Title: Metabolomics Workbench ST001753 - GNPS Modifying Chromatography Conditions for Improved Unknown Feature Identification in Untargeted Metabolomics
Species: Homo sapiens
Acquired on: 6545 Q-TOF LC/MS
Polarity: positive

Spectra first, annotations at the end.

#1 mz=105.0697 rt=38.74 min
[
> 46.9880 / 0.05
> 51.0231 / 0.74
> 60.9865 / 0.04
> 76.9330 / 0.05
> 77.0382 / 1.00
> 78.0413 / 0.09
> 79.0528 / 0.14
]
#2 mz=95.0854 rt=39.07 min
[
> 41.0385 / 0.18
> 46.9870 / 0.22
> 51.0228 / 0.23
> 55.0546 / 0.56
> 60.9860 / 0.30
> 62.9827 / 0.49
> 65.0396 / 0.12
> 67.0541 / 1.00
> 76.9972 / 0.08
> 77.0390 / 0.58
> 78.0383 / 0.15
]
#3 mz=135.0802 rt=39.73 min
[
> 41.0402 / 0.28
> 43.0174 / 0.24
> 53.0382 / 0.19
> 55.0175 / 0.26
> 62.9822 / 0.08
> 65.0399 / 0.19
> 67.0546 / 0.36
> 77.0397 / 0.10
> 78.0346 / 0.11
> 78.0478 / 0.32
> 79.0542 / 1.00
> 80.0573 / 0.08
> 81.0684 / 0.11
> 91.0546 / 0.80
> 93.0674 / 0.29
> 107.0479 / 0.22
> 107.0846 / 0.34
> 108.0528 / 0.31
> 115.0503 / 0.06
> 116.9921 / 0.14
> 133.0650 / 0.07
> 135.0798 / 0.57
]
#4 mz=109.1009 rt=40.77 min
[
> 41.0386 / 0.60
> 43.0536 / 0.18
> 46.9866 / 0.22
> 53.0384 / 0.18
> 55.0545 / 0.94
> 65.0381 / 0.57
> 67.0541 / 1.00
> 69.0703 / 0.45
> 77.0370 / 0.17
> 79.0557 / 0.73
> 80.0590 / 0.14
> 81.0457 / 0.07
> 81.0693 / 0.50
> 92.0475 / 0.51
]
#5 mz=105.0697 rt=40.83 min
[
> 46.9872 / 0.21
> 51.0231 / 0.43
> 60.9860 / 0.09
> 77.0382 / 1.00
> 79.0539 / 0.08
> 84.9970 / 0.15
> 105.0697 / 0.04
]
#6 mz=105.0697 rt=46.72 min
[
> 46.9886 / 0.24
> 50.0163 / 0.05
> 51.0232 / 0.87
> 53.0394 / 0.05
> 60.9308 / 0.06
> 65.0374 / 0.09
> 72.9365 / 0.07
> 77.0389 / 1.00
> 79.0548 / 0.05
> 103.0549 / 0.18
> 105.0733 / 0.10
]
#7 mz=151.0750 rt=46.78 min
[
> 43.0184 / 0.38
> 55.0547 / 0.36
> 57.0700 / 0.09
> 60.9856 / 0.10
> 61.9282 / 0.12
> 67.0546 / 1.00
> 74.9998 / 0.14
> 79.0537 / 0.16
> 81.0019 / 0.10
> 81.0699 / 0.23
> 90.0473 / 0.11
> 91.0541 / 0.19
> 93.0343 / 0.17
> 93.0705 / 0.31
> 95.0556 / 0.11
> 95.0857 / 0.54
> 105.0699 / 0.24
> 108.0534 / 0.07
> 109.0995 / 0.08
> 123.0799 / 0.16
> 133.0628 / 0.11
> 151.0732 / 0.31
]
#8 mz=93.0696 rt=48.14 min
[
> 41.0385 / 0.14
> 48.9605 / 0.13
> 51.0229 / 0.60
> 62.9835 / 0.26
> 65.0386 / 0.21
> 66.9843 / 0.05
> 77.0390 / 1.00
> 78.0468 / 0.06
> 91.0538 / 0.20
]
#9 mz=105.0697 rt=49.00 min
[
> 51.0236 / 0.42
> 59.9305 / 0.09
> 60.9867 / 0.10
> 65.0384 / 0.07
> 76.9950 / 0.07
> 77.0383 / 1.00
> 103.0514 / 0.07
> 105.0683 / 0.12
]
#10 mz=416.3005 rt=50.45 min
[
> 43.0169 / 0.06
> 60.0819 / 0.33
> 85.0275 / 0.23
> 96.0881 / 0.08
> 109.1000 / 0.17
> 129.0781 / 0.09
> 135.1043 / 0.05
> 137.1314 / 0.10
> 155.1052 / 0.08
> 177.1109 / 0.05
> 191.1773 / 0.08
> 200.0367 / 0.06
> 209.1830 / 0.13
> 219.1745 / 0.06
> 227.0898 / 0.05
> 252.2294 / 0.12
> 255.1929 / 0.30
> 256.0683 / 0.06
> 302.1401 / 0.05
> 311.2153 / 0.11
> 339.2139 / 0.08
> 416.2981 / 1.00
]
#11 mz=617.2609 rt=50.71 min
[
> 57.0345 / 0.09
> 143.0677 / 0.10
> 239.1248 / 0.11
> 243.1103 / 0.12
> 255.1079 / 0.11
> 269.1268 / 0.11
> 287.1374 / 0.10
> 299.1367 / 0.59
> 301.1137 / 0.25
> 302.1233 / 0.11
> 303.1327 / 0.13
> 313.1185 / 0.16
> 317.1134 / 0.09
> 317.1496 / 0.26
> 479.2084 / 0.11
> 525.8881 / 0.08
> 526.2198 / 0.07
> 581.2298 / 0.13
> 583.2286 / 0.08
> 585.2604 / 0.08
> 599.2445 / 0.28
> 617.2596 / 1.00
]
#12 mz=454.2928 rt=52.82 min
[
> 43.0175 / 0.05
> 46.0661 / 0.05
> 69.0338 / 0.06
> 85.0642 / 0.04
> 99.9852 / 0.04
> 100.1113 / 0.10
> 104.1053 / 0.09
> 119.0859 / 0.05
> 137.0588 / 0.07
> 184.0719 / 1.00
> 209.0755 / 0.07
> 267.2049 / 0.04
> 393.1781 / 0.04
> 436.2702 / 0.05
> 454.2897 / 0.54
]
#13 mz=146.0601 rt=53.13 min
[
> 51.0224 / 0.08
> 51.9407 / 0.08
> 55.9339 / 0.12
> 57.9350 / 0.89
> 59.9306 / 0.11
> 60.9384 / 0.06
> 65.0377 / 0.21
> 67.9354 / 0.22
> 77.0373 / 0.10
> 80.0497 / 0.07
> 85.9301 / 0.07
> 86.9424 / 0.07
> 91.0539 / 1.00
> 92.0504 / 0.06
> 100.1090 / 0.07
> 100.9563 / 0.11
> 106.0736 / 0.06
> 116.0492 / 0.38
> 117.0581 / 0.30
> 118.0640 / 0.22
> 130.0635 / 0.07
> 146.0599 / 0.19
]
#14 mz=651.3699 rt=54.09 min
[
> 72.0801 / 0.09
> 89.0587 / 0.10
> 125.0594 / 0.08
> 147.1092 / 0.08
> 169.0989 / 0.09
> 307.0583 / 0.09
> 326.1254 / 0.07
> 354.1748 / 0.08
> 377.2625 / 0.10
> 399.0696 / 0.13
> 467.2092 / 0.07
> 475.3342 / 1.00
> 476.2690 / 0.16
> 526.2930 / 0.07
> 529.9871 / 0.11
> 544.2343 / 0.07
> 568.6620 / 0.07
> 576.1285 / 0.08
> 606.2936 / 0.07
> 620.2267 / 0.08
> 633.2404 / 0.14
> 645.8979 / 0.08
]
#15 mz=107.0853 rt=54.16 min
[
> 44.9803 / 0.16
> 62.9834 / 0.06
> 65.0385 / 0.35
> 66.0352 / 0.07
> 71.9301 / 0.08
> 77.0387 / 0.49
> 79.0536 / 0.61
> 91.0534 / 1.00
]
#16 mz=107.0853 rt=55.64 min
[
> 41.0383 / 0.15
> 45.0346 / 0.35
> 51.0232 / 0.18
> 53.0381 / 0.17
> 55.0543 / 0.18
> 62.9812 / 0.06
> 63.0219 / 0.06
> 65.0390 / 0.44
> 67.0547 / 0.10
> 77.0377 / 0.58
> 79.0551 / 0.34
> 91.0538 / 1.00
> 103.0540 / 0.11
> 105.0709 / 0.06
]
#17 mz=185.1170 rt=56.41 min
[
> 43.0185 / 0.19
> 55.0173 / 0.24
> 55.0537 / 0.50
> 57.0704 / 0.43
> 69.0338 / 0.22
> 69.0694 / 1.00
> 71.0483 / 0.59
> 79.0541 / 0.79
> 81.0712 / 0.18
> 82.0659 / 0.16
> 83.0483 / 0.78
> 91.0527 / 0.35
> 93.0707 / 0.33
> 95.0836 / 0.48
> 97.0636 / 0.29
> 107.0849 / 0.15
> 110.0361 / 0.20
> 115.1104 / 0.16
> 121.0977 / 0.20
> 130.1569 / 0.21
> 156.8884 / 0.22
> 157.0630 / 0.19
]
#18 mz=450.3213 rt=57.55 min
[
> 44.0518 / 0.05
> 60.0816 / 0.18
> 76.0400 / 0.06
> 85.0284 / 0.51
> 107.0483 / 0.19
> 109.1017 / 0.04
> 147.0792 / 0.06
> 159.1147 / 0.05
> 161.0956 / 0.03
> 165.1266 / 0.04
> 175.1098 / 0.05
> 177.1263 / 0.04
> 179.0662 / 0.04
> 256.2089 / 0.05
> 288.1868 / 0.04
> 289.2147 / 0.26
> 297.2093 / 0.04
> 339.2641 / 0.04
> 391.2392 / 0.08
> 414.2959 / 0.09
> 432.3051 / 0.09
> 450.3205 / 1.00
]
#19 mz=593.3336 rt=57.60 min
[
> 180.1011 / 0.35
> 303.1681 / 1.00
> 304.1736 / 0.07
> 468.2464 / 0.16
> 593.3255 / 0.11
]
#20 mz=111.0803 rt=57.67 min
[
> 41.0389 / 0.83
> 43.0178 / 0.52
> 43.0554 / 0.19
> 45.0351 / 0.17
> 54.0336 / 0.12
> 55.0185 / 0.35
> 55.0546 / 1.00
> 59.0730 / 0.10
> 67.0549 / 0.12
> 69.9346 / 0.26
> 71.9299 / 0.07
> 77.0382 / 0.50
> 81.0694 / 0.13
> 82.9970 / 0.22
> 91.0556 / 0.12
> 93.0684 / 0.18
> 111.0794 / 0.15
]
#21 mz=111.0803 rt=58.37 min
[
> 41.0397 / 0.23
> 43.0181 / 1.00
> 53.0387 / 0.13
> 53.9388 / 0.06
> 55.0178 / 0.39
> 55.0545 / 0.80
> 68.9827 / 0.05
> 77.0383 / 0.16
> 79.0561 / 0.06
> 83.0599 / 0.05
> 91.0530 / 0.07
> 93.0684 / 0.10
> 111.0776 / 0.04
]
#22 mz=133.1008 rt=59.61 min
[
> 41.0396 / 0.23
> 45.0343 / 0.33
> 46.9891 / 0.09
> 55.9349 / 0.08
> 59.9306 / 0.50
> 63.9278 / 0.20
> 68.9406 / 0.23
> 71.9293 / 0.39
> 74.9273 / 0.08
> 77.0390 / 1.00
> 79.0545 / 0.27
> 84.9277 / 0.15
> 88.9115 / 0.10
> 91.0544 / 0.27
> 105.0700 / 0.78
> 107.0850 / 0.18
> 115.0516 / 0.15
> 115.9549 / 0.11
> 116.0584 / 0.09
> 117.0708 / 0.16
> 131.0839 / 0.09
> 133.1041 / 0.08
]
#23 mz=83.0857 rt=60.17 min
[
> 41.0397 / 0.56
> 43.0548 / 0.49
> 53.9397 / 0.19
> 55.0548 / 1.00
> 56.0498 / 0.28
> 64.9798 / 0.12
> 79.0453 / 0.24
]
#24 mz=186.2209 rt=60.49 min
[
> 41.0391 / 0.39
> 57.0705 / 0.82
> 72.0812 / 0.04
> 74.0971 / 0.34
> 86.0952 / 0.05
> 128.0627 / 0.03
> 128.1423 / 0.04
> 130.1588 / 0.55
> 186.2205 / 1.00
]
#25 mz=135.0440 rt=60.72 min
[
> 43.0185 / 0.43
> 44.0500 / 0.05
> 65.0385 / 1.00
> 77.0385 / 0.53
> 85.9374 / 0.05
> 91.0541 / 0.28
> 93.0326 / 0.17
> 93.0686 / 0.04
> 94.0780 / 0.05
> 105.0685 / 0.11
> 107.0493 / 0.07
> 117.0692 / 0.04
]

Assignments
1 (105.0697): The ion is C8H9+.
Peak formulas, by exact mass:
- 77.0382: C6H5+ (loss of C2H4)
- 51.0231: C4H3+ (loss of C4H6)
2 (95.0854): The ion is C7H11+.
Peak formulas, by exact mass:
- 67.0541: C5H7+ (loss of C2H4)
- 55.0546: C4H7+ (loss of C3H4)
- 51.0228: C4H3+ (loss of C3H8)
- 41.0385: C3H5+ (loss of C4H6)
3 (135.0802): The ion is C9H11O+. Confidence 0.95.
Peak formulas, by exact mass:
- 135.0798: C9H11O+ (precursor)
- 107.0846: C8H11+ (loss of CO)
- 91.0546: C7H7+ (loss of C2H4O)
- 79.0542: C6H7+ (loss of C3H4O)
- 67.0546: C5H7+ (loss of C4H4O)
- 55.0175: C3H3O+ (loss of C6H8)
- 53.0382: C4H5+ (loss of C5H6O)
- 43.0174: C2H3O+ (loss of C7H8)
Chance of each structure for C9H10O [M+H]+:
- 4-Ethylbenzaldehyde, CCc1ccc(C=O)cc1 (0.26)
- none of these (0.74)
4 (109.1009): The ion is C8H13+. Confidence 0.99.
Peak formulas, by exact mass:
- 81.0693: C6H9+ (loss of C2H4)
- 69.0703: C5H9+ (loss of C3H4)
- 67.0541: C5H7+ (loss of C3H6)
- 65.0381: C5H5+ (loss of C3H8)
- 55.0545: C4H7+ (loss of C4H6)
- 53.0384: C4H5+ (loss of C4H8)
- 43.0536: C3H7+ (loss of C5H6)
- 41.0386: C3H5+ (loss of C5H8)
5 (105.0697): The ion is C8H9+. Confidence 1.00.
Peak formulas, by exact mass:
- 105.0697: C8H9+ (precursor)
- 79.0539: C6H7+ (loss of C2H2)
- 77.0382: C6H5+ (loss of C2H4)
- 51.0231: C4H3+ (loss of C4H6)
6 (105.0697): The ion is C8H9+.
Peak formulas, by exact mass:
- 79.0548: C6H7+ (loss of C2H2)
- 77.0389: C6H5+ (loss of C2H4)
- 53.0394: C4H5+ (loss of C4H4)
- 51.0232: C4H3+ (loss of C4H6)
7 (151.0750): The ion is C9H11O2+.
Peak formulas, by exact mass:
- 123.0799: C8H11O+ (loss of CO)
- 105.0699: C8H9+ (loss of CH2O2)
- 95.0857: C7H11+ (loss of C2O2)
- 93.0705: C7H9+ (loss of C2H2O2)
- 93.0343: C6H5O+ (loss of C3H6O)
- 91.0541: C7H7+ (loss of C2H4O2)
- 81.0699: C6H9+ (loss of C3H2O2)
- 79.0537: C6H7+ (loss of C3H4O2)
- 67.0546: C5H7+ (loss of C4H4O2)
- 55.0547: C4H7+ (loss of C5H4O2)
- 43.0184: C2H3O+ (loss of C7H8O)
Chance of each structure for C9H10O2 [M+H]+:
- CC1=CC(=O)C(C)=C(C)C1=O (0.09)
- CC=Cc1ccc(C)c(=O)o1 (in silico) (0.03)
- none of these (0.88)
8 (93.0696): The ion is C7H9+. Confidence 1.00.
Peak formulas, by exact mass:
- 77.0390: C6H5+ (loss of CH4)
- 65.0386: C5H5+ (loss of C2H4)
- 51.0229: C4H3+ (loss of C3H6)
- 41.0385: C3H5+ (loss of C4H4)
9 (105.0697): The ion is C8H9+. Confidence 1.00.
Peak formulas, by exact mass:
- 77.0383: C6H5+ (loss of C2H4)
- 65.0384: C5H5+ (loss of C3H4)
- 51.0236: C4H3+ (loss of C4H6)
10 (416.3005): Lipid: CAR 15:1;O2 (C22H41NO6, [M+H]+).
Peak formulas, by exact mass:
- 416.2981: C22H42NO6+ (precursor)
- 219.1745: C15H23O+ (loss of C7H19NO5)
- 137.1314: C10H17+
- 135.1043: C9H13N+•
- 85.0275: C4H5O2+
- 43.0169: C2H3O+
11 (617.2609): The ion is C33H37N4O8+. Likely class: Tetrapyrroles and derivatives.
Peak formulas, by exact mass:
- 617.2596: C33H37N4O8+ (precursor)
- 526.2198: C30H30N4O5+•
- 317.1496: C17H21N2O4+
- 317.1134: C16H17N2O5+
- 313.1185: C17H17N2O4+
- 303.1327: C16H19N2O4+
- 302.1233: C13H20NO7+
- 301.1137: C11H17N4O6+
- 299.1367: C14H21NO6+•
- 243.1103: C11H17NO5+•
12 (454.2928): The ion is C21H45NO7P+. Likely class: Glycerophospholipids. Confidence 0.92.
Peak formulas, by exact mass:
- 454.2897: C21H45NO7P+ (precursor)
- 184.0719: C9H12O4+•
- 137.0588: C8H9O2+
- 119.0859: C9H11+
- 100.1113: C6H14N+
- 85.0642: C5H9O+
- 69.0338: C4H5O+
- 43.0175: C2H3O+
13 (146.0601): The ion is C9H8NO+.
Peak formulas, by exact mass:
- 146.0599: C9H8NO+ (precursor)
- 118.0640: C8H8N+ (loss of CO)
- 117.0581: C8H7N+•
- 116.0492: C8H6N+ (loss of CH2O)
- 91.0539: C7H7+ (loss of C2HNO)
- 80.0497: C5H6N+ (loss of C4H2O)
- 65.0377: C5H5+ (loss of C4H3NO)
- 51.0224: C4H3+ (loss of C5H5NO)
14 (651.3699): No annotation.
15 (107.0853): The ion is C8H11+. Confidence 0.96.
Peak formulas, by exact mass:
- 91.0534: C7H7+ (loss of CH4)
- 79.0536: C6H7+ (loss of C2H4)
- 77.0387: C6H5+ (loss of C2H6)
- 65.0385: C5H5+ (loss of C3H6)
16 (107.0853): The ion is C8H11+.
Peak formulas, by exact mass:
- 91.0538: C7H7+ (loss of CH4)
- 79.0551: C6H7+ (loss of C2H4)
- 77.0377: C6H5+ (loss of C2H6)
- 67.0547: C5H7+ (loss of C3H4)
- 65.0390: C5H5+ (loss of C3H6)
- 63.0219: C5H3+ (loss of C3H8)
- 55.0543: C4H7+ (loss of C4H4)
- 53.0381: C4H5+ (loss of C4H6)
- 51.0232: C4H3+ (loss of C4H8)
- 41.0383: C3H5+ (loss of C5H6)
17 (185.1170): The ion is C10H17O3+.
Peak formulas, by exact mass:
- 110.0361: C6H6O2+•
- 107.0849: C8H11+ (loss of C2H6O3)
- 83.0483: C5H7O+ (loss of C5H10O2)
- 79.0541: C6H7+ (loss of C4H10O3)
- 71.0483: C4H7O+ (loss of C6H10O2)
- 69.0694: C5H9+ (loss of C5H8O3)
- 69.0338: C4H5O+ (loss of C6H12O2)
- 57.0704: C4H9+ (loss of C6H8O3)
- 55.0537: C4H7+ (loss of C6H10O3)
- 55.0173: C3H3O+ (loss of C7H14O2)
- 43.0185: C2H3O+ (loss of C8H14O2)
18 (450.3213): CAR 19:4;O, C26H43NO5, [M+H]+; acylcarnitine by its class-specific fragments.
Peak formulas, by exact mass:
- 450.3205: C26H44NO5+ (precursor)
- 177.1263: C12H17O+
- 165.1266: C11H17O+
- 161.0956: C11H13O+
- 109.1017: C8H13+
- 107.0483: C7H7O+
- 85.0284: C4H5O2+
- 76.0400: C2H6NO2+
- 60.0816: C3H10N+
19 (593.3336): C33H45N4O6+; most likely C33H44N4O6 as [M+H]+. No structure assigned. Likely class: Tetrapyrroles and derivatives. Confidence 0.96.
Peak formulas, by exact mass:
- 593.3255: C33H45N4O6+ (precursor)
- 180.1011: C10H14NO2+
Chance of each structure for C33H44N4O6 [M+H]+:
- Urobilinogen, CCC1=C(C)C(Cc2[nH]c(Cc3[nH]c(CC4NC(=O)C(C)=C4CC)c(C)c3CCC(=O)O)c(CCC(=O)O)c2C)NC1=O (0.47)
- CCC1=C(C)C(Cc2[nH]c(Cc3[nH]c(CC4NC(=O)C(CC)=C4C)c(C)c3CCC(=O)O)c(CCC(=O)O)c2C)NC1=O (0.14)
- none of these (0.39)
20 (111.0803): C7H11O+; most likely C7H10O as [M+H]+. No structure assigned.
Peak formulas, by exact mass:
- 111.0794: C7H11O+ (precursor)
- 81.0694: C6H9+ (loss of CH2O)
- 77.0382: C6H5+ (loss of CH6O)
- 67.0549: C5H7+ (loss of C2H4O)
- 55.0546: C4H7+ (loss of C3H4O)
- 55.0185: C3H3O+ (loss of C4H8)
- 43.0178: C2H3O+ (loss of C5H8)
- 41.0389: C3H5+ (loss of C4H6O)
21 (111.0803): C7H11O+; most likely C7H10O as [M+H]+. No structure assigned.
Peak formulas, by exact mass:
- 77.0383: C6H5+ (loss of CH6O)
- 55.0545: C4H7+ (loss of C3H4O)
- 55.0178: C3H3O+ (loss of C4H8)
- 53.0387: C4H5+ (loss of C3H6O)
- 43.0181: C2H3O+ (loss of C5H8)
22 (133.1008): The ion is C10H13+. Confidence 0.91.
Peak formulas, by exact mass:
- 107.0850: C8H11+ (loss of C2H2)
- 105.0700: C8H9+ (loss of C2H4)
- 91.0544: C7H7+ (loss of C3H6)
- 79.0545: C6H7+ (loss of C4H6)
- 77.0390: C6H5+ (loss of C4H8)
23 (83.0857): The ion is C6H11+. Confidence 0.94.
Peak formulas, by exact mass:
- 55.0548: C4H7+ (loss of C2H4)
- 43.0548: C3H7+ (loss of C3H4)
24 (186.2209): The ion is C12H28N+. Likely class: Organonitrogen compounds. Confidence 1.00.
Peak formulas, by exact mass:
- 186.2205: C12H28N+ (precursor)
- 130.1588: C8H20N+ (loss of C4H8)
- 128.1423: C8H18N+ (loss of C4H10)
- 74.0971: C4H12N+ (loss of C8H16)
- 72.0812: C4H10N+ (loss of C8H18)
- 57.0705: C4H9+ (loss of C8H19N)
- 41.0391: C3H5+ (loss of C9H23N)
25 (135.0440): The ion is C8H7O2+. Confidence 1.00.
Peak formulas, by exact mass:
- 107.0493: C7H7O+ (loss of CO)
- 93.0326: C6H5O+ (loss of C2H2O)
- 91.0541: C7H7+ (loss of CO2)
- 77.0385: C6H5+ (loss of C2H2O2)
- 65.0385: C5H5+ (loss of C3H2O2)
- 43.0185: C2H3O+ (loss of C6H4O)
